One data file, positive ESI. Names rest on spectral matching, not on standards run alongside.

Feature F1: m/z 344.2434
67.055	0.55 [C5H7+]
69.034	0.24 [C4H5O+]
69.071	1.00 [C5H9+]
81.071	0.64 [C6H9+]
93.070	0.17 [C7H9+]
95.086	0.18 [C7H11+]
97.065	0.21 [C6H9O+]
109.102	0.78 [C8H13+]
137.096	0.23 [C9H13O+]
173.117	0.41 [C9H17O3+]
Best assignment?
C18H34NO5+; most likely C18H30O5 as [M+NH4]+. No structure assigned. Estimated probability 0.92. Retention 227 s.

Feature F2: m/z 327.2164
67.055	0.22 [C5H7+]
81.071	0.24 [C6H9+]
83.050	0.53 [C5H7O+]
95.086	0.27 [C7H11+]
97.029	1.00 [C5H5O2+]
111.081	0.22 [C7H11O+]
139.112	0.45 [C9H15O+]
165.127	0.34 [C11H17O+]
193.122	0.46 [C12H17O2+]
211.133	0.55 [C12H19O3+]
Which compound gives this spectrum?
Ion formula C18H31O5+; adduct and structure open. Estimated probability 0.92. Retention 227 s.

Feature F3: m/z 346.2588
55.055	0.18 [C4H7+]
81.071	0.12 [C6H9+]
83.086	0.26 [C6H11+]
97.102	0.70 [C7H13+]
107.086	0.19 [C8H11+]
125.096	0.78 [C8H13O+]
171.102	0.18 [C9H15O3+]
189.112	1.00 [C9H17O4+]
277.216	0.43
295.227	0.48
Best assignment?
Ion formula C18H36NO5+; adduct and structure open. Estimated probability 0.91. Retention 228 s.

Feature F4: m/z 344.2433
67.055	0.49 [C5H7+]
69.034	0.24 [C4H5O+]
69.071	0.73 [C5H9+]
79.055	0.39 [C6H7+]
81.034	0.28 [C5H5O+]
81.071	1.00 [C6H9+]
97.065	0.28 [C6H9O+]
109.102	0.40 [C8H13+]
137.096	0.21 [C9H13O+]
173.117	0.38 [C9H17O3+]
Which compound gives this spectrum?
C18H34NO5+; most likely C18H30O5 as [M+NH4]+. No structure assigned. Estimated probability 0.93. Retention 230 s.

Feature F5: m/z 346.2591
55.055	0.17 [C4H7+]
67.055	0.17 [C5H7+]
81.071	0.17 [C6H9+]
83.086	0.22 [C6H11+]
97.102	0.60 [C7H13+]
107.086	0.17 [C8H11+]
125.096	0.65 [C8H13O+]
189.112	1.00 [C9H17O4+]
277.216	0.52
295.226	0.51
What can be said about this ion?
Ion formula C18H36NO5+; adduct and structure open. Estimated probability 0.91. Retention 230 s.

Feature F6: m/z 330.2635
67.055	1.00 [C5H7+]
69.071	0.43 [C5H9+]
79.055	0.37 [C6H7+]
81.071	0.94 [C6H9+]
93.070	0.62 [C7H9+]
95.086	0.48 [C7H11+]
109.101	0.71 [C8H13+]
173.117	0.65 [C9H17O3+]
277.216	0.68 [C18H29O2+ loss of 2 H2O + NH3]
295.227	0.81 [C18H31O3+ loss of H2O + NH3]
What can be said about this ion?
C18H36NO4+; most likely C18H32O4 as [M+NH4]+. No structure assigned. Estimated probability 0.99. Retention 231 s.

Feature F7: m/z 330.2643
67.055	0.80 [C5H7+]
69.071	0.46 [C5H9+]
79.055	0.47 [C6H7+]
81.071	0.98 [C6H9+]
93.071	0.82 [C7H9+]
95.086	0.52 [C7H11+]
139.112	0.48 [C9H15O+]
195.138	0.50
277.217	1.00 [C18H29O2+ loss of 2 H2O + NH3]
295.227	0.89 [C18H31O3+ loss of H2O + NH3]
Annotation?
C18H36NO4+; most likely C18H32O4 as [M+NH4]+. No structure assigned. Estimated probability 0.99. Retention 233 s.

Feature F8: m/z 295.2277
55.055	0.33
67.055	0.64 [C5H7+]
79.055	0.40 [C6H7+]
81.071	0.70 [C6H9+]
83.086	0.39 [C6H11+]
93.071	0.67 [C7H9+]
95.087	0.47 [C7H11+]
107.086	0.38 [C8H11+]
277.216	1.00 [C18H29O2+ loss of H2O]
295.227	0.73 [precursor]
Best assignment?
Ion formula C18H31O3+; adduct and structure open. Estimated probability 1.00. Retention 234 s.

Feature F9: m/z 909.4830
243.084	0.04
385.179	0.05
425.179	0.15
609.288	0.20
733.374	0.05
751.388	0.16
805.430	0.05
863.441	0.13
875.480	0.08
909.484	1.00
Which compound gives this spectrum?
Not annotated. Retention 235 s.

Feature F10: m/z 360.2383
57.034	0.41 [C3H5O+]
67.055	0.47 [C5H7+]
69.071	0.76 [C5H9+]
75.045	0.52 [C3H7O2+]
79.055	0.51 [C6H7+]
81.034	0.43 [C5H5O+]
81.071	1.00 [C6H9+]
91.055	0.40 [C7H7+]
93.070	0.38 [C7H9+]
345.092	0.50
What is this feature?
C18H34NO6+; most likely C18H30O6 as [M+NH4]+. No structure assigned. Estimated probability 0.94. Retention 236 s.

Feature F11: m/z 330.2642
67.055	0.78 [C5H7+]
81.071	1.00 [C6H9+]
93.070	0.69 [C7H9+]
95.086	0.47 [C7H11+]
109.102	0.62 [C8H13+]
149.133	0.43 [C11H17+]
173.117	0.77 [C9H17O3+]
195.138	0.61
277.216	0.80 [C18H29O2+ loss of 2 H2O + NH3]
295.227	0.68 [C18H31O3+ loss of H2O + NH3]
Best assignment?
C18H36NO4+; most likely C18H32O4 as [M+NH4]+. No structure assigned. Estimated probability 0.98. Retention 236 s.

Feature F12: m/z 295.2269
67.055	0.57 [C5H7+]
69.071	0.31 [C5H9+]
79.055	0.33 [C6H7+]
81.071	0.56 [C6H9+]
93.070	0.52 [C7H9+]
95.086	0.41 [C7H11+]
107.086	0.36 [C8H11+]
109.101	0.32 [C8H13+]
277.216	1.00 [C18H29O2+ loss of H2O]
295.226	0.57 [precursor]
What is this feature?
Ion formula C18H31O3+; adduct and structure open. Estimated probability 1.00. Retention 237 s.

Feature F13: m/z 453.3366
95.086	0.30 [C7H11+]
107.086	0.21 [C8H11+]
135.117	0.19 [C10H15+]
253.196	0.20 [C19H25+]
311.200	0.20 [C21H27O2+]
381.426	0.20
389.320	0.46 [C29H41+ loss of CH2O2 + H2O]
407.330	0.20 [C29H43O+ loss of CH2O2]
435.327	0.35 [C30H43O2+ loss of H2O]
453.338	1.00 [precursor]
Which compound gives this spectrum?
Ion formula C30H45O3+; adduct and structure open. Estimated probability 0.99. Retention 238 s.

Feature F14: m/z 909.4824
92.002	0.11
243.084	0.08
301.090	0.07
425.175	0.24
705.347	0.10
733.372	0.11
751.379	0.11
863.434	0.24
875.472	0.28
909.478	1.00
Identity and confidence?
Unassigned. Retention 238 s.

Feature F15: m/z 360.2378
67.055	0.57 [C5H7+]
69.071	1.00 [C5H9+]
79.055	0.65 [C6H7+]
81.034	0.43 [C5H5O+]
81.071	0.99 [C6H9+]
85.029	0.40 [C4H5O2+]
91.055	0.51 [C7H7+]
93.071	0.47 [C7H9+]
97.102	0.42 [C7H13+]
105.070	0.40 [C8H9+]
Identity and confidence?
C18H34NO6+; most likely C18H30O6 as [M+NH4]+. No structure assigned. Estimated probability 0.94. Retention 238 s.

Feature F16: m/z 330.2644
67.055	0.50 [C5H7+]
69.071	0.20 [C5H9+]
81.071	0.51 [C6H9+]
83.086	0.20 [C6H11+]
93.070	0.31 [C7H9+]
95.086	0.25 [C7H11+]
109.102	0.53 [C8H13+]
173.117	1.00 [C9H17O3+]
277.216	0.40 [C18H29O2+ loss of 2 H2O + NH3]
295.226	0.37 [C18H31O3+ loss of H2O + NH3]
What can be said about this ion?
C18H36NO4+; most likely C18H32O4 as [M+NH4]+. No structure assigned. Estimated probability 0.98. Retention 239 s.

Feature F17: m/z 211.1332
81.034	1.00 [C5H5O+]
81.071	0.23 [C6H9+]
83.050	0.35 [C5H7O+]
83.086	0.38 [C6H11+]
91.055	0.21 [C7H7+]
95.050	0.34 [C6H7O+]
119.086	0.21 [C9H11+ loss of C3H8O3]
147.117	0.22 [C11H15+ loss of CH2O2 + H2O]
193.123	0.58 [C12H17O2+ loss of H2O]
211.133	0.32 [precursor]
What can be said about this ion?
Ion formula C12H19O3+; adduct and structure open. Estimated probability 1.00. Retention 241 s.

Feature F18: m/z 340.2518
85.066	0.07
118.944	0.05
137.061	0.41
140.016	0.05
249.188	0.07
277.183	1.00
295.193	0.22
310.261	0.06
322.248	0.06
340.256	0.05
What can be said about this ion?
No confident match or formula. Retention 246 s.

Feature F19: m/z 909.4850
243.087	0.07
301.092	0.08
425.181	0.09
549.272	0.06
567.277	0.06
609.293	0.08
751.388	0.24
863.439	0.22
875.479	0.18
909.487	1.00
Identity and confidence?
No confident match or formula. Retention 247 s.

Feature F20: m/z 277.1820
81.071	0.19 [C6H9+]
93.071	0.15 [C7H9+]
95.086	0.08 [C7H11+]
107.086	0.10 [C8H11+]
109.065	0.08 [C7H9O+]
111.045	0.11 [C6H7O2+]
121.101	0.11 [C9H13+]
135.117	0.09 [C10H15+]
137.060	1.00 [C8H9O2+]
277.185	0.14
Identity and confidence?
Ion formula C17H25O3+; adduct and structure open. Estimated probability 1.00. Retention 248 s.

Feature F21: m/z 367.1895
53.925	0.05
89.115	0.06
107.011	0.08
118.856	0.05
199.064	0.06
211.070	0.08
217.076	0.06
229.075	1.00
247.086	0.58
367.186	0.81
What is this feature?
No annotation. Retention 248 s.

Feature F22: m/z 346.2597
67.055	0.86 [C5H7+]
81.071	0.23 [C6H9+]
83.050	0.32 [C5H7O+]
83.086	0.32 [C6H11+]
93.071	0.27 [C7H9+]
109.102	0.90 [C8H13+]
139.112	1.00 [C9H15O+]
155.107	0.24 [C9H15O2+]
173.118	0.43 [C9H17O3+]
223.134	0.22
Best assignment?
C18H36NO5+; most likely C18H32O5 as [M+NH4]+. No structure assigned. Estimated probability 0.99. Retention 248 s.

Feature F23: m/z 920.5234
67.055	1.00 [C5H7+]
79.055	0.75 [C6H7+]
81.071	0.86 [C6H9+]
91.055	0.78 [C7H7+]
93.071	0.82 [C7H9+]
95.086	0.54 [C7H11+]
105.071	0.52 [C8H9+]
107.086	0.44 [C8H11+]
119.086	0.47 [C9H11+]
131.086	0.39 [C10H11+]
Identity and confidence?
Level 4: C45H74O18 | [M+NH4]+. Retention 248 s.

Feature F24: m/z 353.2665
67.055	0.44 [C5H7+]
81.070	0.67 [C6H9+]
93.070	0.40 [C7H9+]
95.086	0.57 [C7H11+]
107.085	0.36 [C8H11+]
121.101	0.36 [C9H13+]
135.116	0.31
243.209	0.43
261.219	1.00
353.266	0.36 [precursor]
Annotation?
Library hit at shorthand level: MG 18:3 | C21H36O4 | [M+H]+. The chain is known only by its carbons and double bonds. Compound class: monoacylglycerol. Retention 251 s.

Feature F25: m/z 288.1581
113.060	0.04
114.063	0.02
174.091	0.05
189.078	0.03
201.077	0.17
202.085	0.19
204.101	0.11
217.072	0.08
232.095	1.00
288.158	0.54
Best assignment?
Unknown. Retention 252 s.

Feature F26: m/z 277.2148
67.055	0.28 [C5H7+]
79.055	0.61 [C6H7+]
81.070	0.35 [C6H9+]
93.070	1.00 [C7H9+]
95.086	0.26 [C7H11+]
107.086	0.60 [C8H11+]
121.101	0.65 [C9H13+]
135.117	0.59 [C10H15+]
149.132	0.27 [C11H17+]
277.215	0.81 [precursor]
What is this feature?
Ion formula C18H29O2+; adduct and structure open. Class: Fatty Acyls. Estimated probability 1.00. Retention 252 s.

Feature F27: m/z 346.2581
67.055	0.44 [C5H7+]
79.055	0.13 [C6H7+]
81.070	0.14 [C6H9+]
83.050	0.25 [C5H7O+]
93.070	0.14 [C7H9+]
95.086	0.11 [C7H11+]
109.101	0.54 [C8H13+]
139.112	1.00 [C9H15O+]
155.106	0.12 [C9H15O2+]
173.117	0.38 [C9H17O3+]
Identity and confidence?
C18H36NO5+; most likely C18H32O5 as [M+NH4]+. No structure assigned. Estimated probability 0.99. Retention 253 s.

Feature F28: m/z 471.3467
107.086	0.09 [C8H11+]
119.086	0.09 [C9H11+]
121.102	0.10 [C9H13+]
161.132	0.10 [C12H17+]
175.148	0.09 [C13H19+]
201.164	0.10 [C15H21+]
203.180	0.12 [C15H23+]
215.179	0.09 [C16H23+]
453.337	0.22 [C30H45O3+ loss of H2O]
471.347	1.00 [precursor]
What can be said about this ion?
Ion formula C30H47O4+; adduct and structure open. Estimated probability 0.95. Retention 254 s.

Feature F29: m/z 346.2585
67.055	0.66 [C5H7+]
69.071	0.18 [C5H9+]
79.055	0.19 [C6H7+]
81.070	0.22 [C6H9+]
83.050	0.32 [C5H7O+]
93.070	0.23 [C7H9+]
95.086	0.18 [C7H11+]
109.101	0.72 [C8H13+]
139.111	1.00 [C9H15O+]
173.117	0.45 [C9H17O3+]
What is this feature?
C18H36NO5+; most likely C18H32O5 as [M+NH4]+. No structure assigned. Estimated probability 0.99. Retention 255 s.

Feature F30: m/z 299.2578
57.071	0.66 [C4H9+]
67.055	0.45 [C5H7+]
69.071	0.66 [C5H9+]
71.086	1.00 [C5H11+]
81.070	0.93 [C6H9+]
83.086	0.57 [C6H11+]
95.086	0.81 [C7H11+]
97.101	0.47 [C7H13+]
109.101	0.39 [C8H13+]
299.257	0.52 [precursor]
Best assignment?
Ion formula C18H35O3+; adduct and structure open. Class: Fatty Acyls. Estimated probability 1.00. Retention 255 s.

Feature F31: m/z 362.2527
55.055	0.71 [C4H7+]
57.034	0.37 [C3H5O+]
67.055	0.49 [C5H7+]
69.071	0.37 [C5H9+]
79.055	1.00 [C6H7+]
81.070	0.86 [C6H9+]
83.086	0.36 [C6H11+]
85.029	0.56 [C4H5O2+]
93.070	0.56 [C7H9+]
139.111	0.54 [C9H15O+]
Best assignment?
C18H36NO6+; most likely C18H32O6 as [M+NH4]+. No structure assigned. Estimated probability 0.76. Retention 255 s.

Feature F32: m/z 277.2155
67.055	0.29 [C5H7+]
79.055	0.68 [C6H7+]
81.070	0.33 [C6H9+]
93.070	1.00 [C7H9+]
95.086	0.23 [C7H11+]
107.085	0.61 [C8H11+]
121.101	0.50 [C9H13+]
135.116	0.63 [C10H15+]
149.132	0.23 [C11H17+]
277.215	0.75 [precursor]
Best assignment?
Lipid FA 18:3;O (C18H30O3, [M+H-H2O]+), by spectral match. The places of the oxygens and of any double bond are not determined. Class: fatty acid. Retention 256 s.

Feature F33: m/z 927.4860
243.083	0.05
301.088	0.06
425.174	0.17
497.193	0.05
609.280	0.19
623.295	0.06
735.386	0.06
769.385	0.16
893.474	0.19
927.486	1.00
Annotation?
Not annotated. Retention 257 s.

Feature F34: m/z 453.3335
95.086	0.33 [C7H11+]
107.085	0.28 [C8H11+]
119.085	0.19 [C9H11+]
121.101	0.21 [C9H13+]
173.132	0.12
175.147	0.18
229.193	0.17
407.328	0.18
435.322	0.25
453.335	1.00 [precursor]
Annotation?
Ion formula C30H45O3+; adduct and structure open. Class: Prenol lipids. Estimated probability 1.00. May be an in-source fragment of F28. Retention 257 s.

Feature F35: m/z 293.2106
79.055	0.40 [C6H7+]
81.071	0.79 [C6H9+]
91.055	0.40 [C7H7+]
93.070	0.46 [C7H9+]
95.086	0.38 [C7H11+]
107.086	0.39 [C8H11+]
119.086	0.46 [C9H11+]
133.101	0.42 [C10H13+]
219.174	0.79 [C15H23O+ loss of C3H6O2]
275.201	1.00 [C18H27O2+ loss of H2O]
Which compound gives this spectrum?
Ion formula C18H29O3+; adduct and structure open. Estimated probability 1.00. Retention 259 s.

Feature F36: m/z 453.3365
81.071	0.19 [C6H9+]
95.086	0.24 [C7H11+]
107.086	0.17 [C8H11+]
119.086	0.21 [C9H11+]
133.102	0.18 [C10H13+]
187.149	0.19 [C14H19+]
201.164	0.22 [C15H21+]
407.331	0.23 [C29H43O+ loss of CH2O2]
435.326	0.40 [C30H43O2+ loss of H2O]
453.338	1.00 [precursor]
Best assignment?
Ion formula C30H45O3+; adduct and structure open. Estimated probability 1.00. Retention 260 s.

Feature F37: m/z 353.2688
67.055	0.42 [C5H7+]
79.055	0.32 [C6H7+]
81.071	0.57 [C6H9+]
93.071	0.44 [C7H9+]
95.086	0.60 [C7H11+]
107.086	0.40 [C8H11+]
121.102	0.29 [C9H13+]
243.211	0.34 [C18H27+]
261.222	1.00 [C18H29O+ loss of C3H8O3]
353.269	0.32 [precursor]
Best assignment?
Ion formula C21H37O4+; adduct and structure open. Class: Fatty Acyls. Estimated probability 1.00. Retention 260 s.

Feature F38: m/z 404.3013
67.055	1.00 [C5H7+]
79.055	0.40 [C6H7+]
81.071	0.78 [C6H9+]
93.071	0.69 [C7H9+]
95.086	0.53 [C7H11+]
107.086	0.46 [C8H11+]
109.101	0.81 [C8H13+]
229.144	0.83 [C12H21O4+]
261.221	0.80 [C18H29O+]
353.270	0.47
What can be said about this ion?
C21H42NO6+; most likely C21H38O6 as [M+NH4]+. No structure assigned. Estimated probability 0.98. Retention 261 s.

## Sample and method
Sample origin: Plumeria rubra
Instrument: Q Exactive
Preparation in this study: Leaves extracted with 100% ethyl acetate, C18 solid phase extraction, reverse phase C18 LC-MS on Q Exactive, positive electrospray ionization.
Extract: ethyl acetate (100%)
Method: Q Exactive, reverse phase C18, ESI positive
Material: leaves
Title: sdiv ecometabolomics toydataset
Keywords: ecometabolomics
